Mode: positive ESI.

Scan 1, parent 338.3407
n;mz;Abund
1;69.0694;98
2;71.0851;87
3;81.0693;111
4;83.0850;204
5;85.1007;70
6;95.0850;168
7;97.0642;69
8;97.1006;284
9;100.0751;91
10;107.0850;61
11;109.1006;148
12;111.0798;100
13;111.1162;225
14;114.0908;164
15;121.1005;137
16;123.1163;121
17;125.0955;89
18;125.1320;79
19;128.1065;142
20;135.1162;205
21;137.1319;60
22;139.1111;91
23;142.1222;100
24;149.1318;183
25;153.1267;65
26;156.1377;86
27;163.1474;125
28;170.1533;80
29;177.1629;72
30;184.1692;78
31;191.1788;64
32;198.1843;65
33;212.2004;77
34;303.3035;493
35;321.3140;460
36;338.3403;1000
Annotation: Ion C22H44NO+, likely [M+H]+ of C22H43NO; structure open. Likely class: Fatty Acyls. Confidence 1.00. Retention 665 s.
Assigned peaks: 338.3403: precursor; 321.3140: C22H41O+ loss of NH3; 303.3035: C22H39+ loss of H2O + NH3; 212.2004: C13H26NO+; 198.1843: C12H24NO+; 184.1692: C11H22NO+; 177.1629: C13H21+; 170.1533: C10H20NO+; 163.1474: C12H19+; 156.1377: C9H18NO+; 153.1267: C10H17O+; 149.1318: C11H17+; 142.1222: C8H16NO+; 139.1111: C9H15O+; 137.1319: C10H17+; 135.1162: C10H15+; 128.1065: C7H14NO+; 125.1320: C9H17+; 125.0955: C8H13O+; 123.1163: C9H15+; 121.1005: C9H13+; 114.0908: C6H12NO+; 111.1162: C8H15+; 111.0798: C7H11O+; 109.1006: C8H13+; 107.0850: C8H11+; 100.0751: C5H10NO+; 97.1006: C7H13+; 97.0642: C6H9O+; 95.0850: C7H11+; 85.1007: C6H13+; 83.0850: C6H11+; 81.0693: C6H9+; 71.0851: C5H11+; 69.0694: C5H9+

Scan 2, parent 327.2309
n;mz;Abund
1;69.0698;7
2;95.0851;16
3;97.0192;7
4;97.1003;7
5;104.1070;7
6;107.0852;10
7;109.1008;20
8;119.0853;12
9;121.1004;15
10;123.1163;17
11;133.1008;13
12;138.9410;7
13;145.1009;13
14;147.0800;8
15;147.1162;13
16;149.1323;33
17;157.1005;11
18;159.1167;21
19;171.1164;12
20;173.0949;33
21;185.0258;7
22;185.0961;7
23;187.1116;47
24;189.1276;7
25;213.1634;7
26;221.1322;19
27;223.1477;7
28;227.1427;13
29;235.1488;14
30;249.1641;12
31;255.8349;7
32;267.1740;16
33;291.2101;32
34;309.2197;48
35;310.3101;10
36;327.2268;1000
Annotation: Unknown. Retention 666 s.

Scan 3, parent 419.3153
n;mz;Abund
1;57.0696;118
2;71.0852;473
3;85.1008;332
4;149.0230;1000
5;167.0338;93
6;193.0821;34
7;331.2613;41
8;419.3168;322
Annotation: Precursor ion composition C26H43O4+; no structure assigned. Retention 700 s.
Assigned peaks: 419.3168: precursor; 331.2613: C22H35O2+ loss of C4H8O2; 167.0338: C8H7O4+; 149.0230: C8H5O3+; 85.1008: C6H13+; 71.0852: C5H11+; 57.0696: C4H9+

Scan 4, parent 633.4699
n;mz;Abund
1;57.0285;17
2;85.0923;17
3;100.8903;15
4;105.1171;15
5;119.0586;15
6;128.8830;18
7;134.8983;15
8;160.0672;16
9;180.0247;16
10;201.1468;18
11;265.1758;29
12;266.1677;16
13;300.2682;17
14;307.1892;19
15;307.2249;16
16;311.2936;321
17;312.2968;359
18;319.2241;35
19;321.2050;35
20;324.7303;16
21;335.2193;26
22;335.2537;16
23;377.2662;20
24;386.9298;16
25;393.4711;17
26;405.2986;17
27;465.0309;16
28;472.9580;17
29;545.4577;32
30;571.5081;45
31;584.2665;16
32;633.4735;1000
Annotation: Not annotated. Retention 703 s.

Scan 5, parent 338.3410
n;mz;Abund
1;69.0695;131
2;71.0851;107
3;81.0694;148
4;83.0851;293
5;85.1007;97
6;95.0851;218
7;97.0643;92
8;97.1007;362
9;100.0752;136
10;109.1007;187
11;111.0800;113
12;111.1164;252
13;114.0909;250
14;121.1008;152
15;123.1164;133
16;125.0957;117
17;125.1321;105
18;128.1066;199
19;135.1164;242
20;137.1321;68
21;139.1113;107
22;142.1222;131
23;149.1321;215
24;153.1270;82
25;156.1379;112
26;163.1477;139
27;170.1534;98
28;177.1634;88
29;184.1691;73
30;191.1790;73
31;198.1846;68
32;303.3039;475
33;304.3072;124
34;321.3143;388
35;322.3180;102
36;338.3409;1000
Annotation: Ion C22H44NO+, likely [M+H]+ of C22H43NO; structure open. Likely class: Fatty Acyls. Confidence 0.98. Retention 723 s.
Assigned peaks: 338.3409: precursor; 321.3143: C22H41O+ loss of NH3; 303.3039: C22H39+ loss of H2O + NH3; 198.1846: C12H24NO+; 184.1691: C11H22NO+; 177.1634: C13H21+; 170.1534: C10H20NO+; 163.1477: C12H19+; 156.1379: C9H18NO+; 153.1270: C10H17O+; 149.1321: C11H17+; 142.1222: C8H16NO+; 139.1113: C9H15O+; 137.1321: C10H17+; 135.1164: C10H15+; 128.1066: C7H14NO+; 125.1321: C9H17+; 125.0957: C8H13O+; 123.1164: C9H15+; 121.1008: C9H13+; 114.0909: C6H12NO+; 111.1164: C8H15+; 111.0800: C7H11O+; 109.1007: C8H13+; 100.0752: C5H10NO+; 97.1007: C7H13+; 97.0643: C6H9O+; 95.0851: C7H11+; 85.1007: C6H13+; 83.0851: C6H11+; 81.0694: C6H9+; 71.0851: C5H11+; 69.0695: C5H9+

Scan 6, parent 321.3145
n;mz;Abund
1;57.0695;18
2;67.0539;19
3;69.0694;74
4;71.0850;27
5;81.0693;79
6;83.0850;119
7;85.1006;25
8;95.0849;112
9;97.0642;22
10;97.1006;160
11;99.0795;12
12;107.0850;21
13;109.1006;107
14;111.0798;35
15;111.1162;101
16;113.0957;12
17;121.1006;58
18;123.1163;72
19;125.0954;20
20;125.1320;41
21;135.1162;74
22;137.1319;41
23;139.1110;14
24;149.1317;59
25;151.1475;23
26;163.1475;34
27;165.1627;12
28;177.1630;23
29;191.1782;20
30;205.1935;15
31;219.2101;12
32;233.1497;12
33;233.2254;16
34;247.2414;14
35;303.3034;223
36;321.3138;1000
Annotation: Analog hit: FA 18:1 | [M+H-H2O]+ | delta +56.0626 | +C4H8. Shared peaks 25, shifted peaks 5. That gives C22H41O+. Suggests C4H8 more (longer chain). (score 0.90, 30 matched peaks) Co-elutes with scan 5, which gives this ion as a fragment: possibly formed in the source. Retention 723 s.
Assigned peaks: 321.3138: precursor; 303.3034: C22H39+ loss of H2O; 247.2414: C18H31+ loss of C4H10O; 233.2254: C17H29+ loss of C5H12O; 219.2101: C16H27+; 205.1935: C15H25+; 191.1782: C14H23+; 177.1630: C13H21+; 165.1627: C12H21+; 163.1475: C12H19+; 151.1475: C11H19+; 149.1317: C11H17+; 139.1110: C9H15O+; 137.1319: C10H17+; 135.1162: C10H15+; 125.1320: C9H17+; 125.0954: C8H13O+; 123.1163: C9H15+; 121.1006: C9H13+; 113.0957: C7H13O+; 111.1162: C8H15+; 111.0798: C7H11O+; 109.1006: C8H13+; 107.0850: C8H11+; 99.0795: C6H11O+; 97.1006: C7H13+; 97.0642: C6H9O+; 95.0849: C7H11+; 85.1006: C6H13+; 83.0850: C6H11+; 81.0693: C6H9+; 71.0850: C5H11+; 69.0694: C5H9+; 67.0539: C5H7+; 57.0695: C4H9+

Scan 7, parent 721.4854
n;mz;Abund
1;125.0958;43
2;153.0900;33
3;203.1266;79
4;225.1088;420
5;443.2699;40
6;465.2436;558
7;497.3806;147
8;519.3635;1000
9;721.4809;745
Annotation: Ion C39H70NaO10+, likely [M+Na]+ of C39H70O10; structure open. Likely class: Glycerolipids. Confidence 0.97. Retention 759 s.
Candidates for C39H70O10 [M+Na]+, with the chance of each: CCCCCCCCCCCCCCCC(=O)OCC(COC(=O)CCCCCCCC(=O)OC)OC(=O)CCCCCCCC(=O)OC (in silico) 16%; CCCCCCCCCCCCCCCC(=O)OC(COC(=O)CCCCCCCC(=O)OC)COC(=O)CCCCCCCC(=O)OC (in silico) 5%; other 79%
Assigned peaks: 721.4809: precursor; 519.3635: C29H52NaO6+; 465.2436: C23H38NaO8+; 225.1088: C10H18NaO4+; 203.1266: C10H19O4+; 125.0958: C8H13O+

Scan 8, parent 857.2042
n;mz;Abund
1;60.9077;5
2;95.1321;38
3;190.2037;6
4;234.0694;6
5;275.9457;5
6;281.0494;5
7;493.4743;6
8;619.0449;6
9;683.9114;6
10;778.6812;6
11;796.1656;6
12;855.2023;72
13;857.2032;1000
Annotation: No confident match or formula. Retention 777 s.

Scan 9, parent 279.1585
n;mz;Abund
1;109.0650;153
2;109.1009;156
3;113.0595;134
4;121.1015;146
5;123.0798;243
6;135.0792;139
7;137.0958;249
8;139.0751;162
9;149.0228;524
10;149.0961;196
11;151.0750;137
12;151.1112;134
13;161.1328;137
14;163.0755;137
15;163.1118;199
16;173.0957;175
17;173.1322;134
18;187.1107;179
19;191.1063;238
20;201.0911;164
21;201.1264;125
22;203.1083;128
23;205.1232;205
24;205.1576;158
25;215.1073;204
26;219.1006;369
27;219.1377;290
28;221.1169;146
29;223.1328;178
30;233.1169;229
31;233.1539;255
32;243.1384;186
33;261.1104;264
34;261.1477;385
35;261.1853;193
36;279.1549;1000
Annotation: Ion C16H23O4+, likely [M+H]+ of C16H22O4; structure open. Confidence 0.85. Retention 902 s.
Candidates for C16H22O4 [M+H]+, with the chance of each: Dibutyl phthalate, CCCCOC(=O)c1ccccc1C(=O)OCCCC 13%; other 87%
Assigned peaks: 279.1549: precursor; 261.1477: C16H21O3+ loss of H2O; 233.1169: C14H17O3+ loss of C2H6O; 223.1328: C13H19O3+ loss of C3H4O; 221.1169: C13H17O3+ loss of C3H6O; 219.1377: C14H19O2+ loss of C2H4O2; 219.1006: C13H15O3+ loss of C3H8O; 205.1576: C14H21O+ loss of C2H2O3; 201.1264: C14H17O+ loss of C2H6O3; 201.0911: C13H13O2+ loss of C3H10O2; 191.1063: C12H15O2+ loss of C4H8O2; 187.1107: C13H15O+ loss of C3H8O3; 173.1322: C13H17+; 173.0957: C12H13O+; 163.1118: C11H15O+; 163.0755: C10H11O2+; 161.1328: C12H17+; 151.1112: C10H15O+; 151.0750: C9H11O2+; 149.0961: C10H13O+; 149.0228: C8H5O3+; 139.0751: C8H11O2+; 137.0958: C9H13O+; 135.0792: C9H11O+; 123.0798: C8H11O+; 121.1015: C9H13+; 113.0595: C6H9O2+; 109.1009: C8H13+; 109.0650: C7H9O+

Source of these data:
Source given for the study: environmental samples
Mass spectrometer: Q Exactive
Material: deep seawater dissolved organic matter
Setting: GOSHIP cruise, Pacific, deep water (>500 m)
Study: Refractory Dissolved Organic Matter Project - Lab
Keywords: dissolved organic matter
Repository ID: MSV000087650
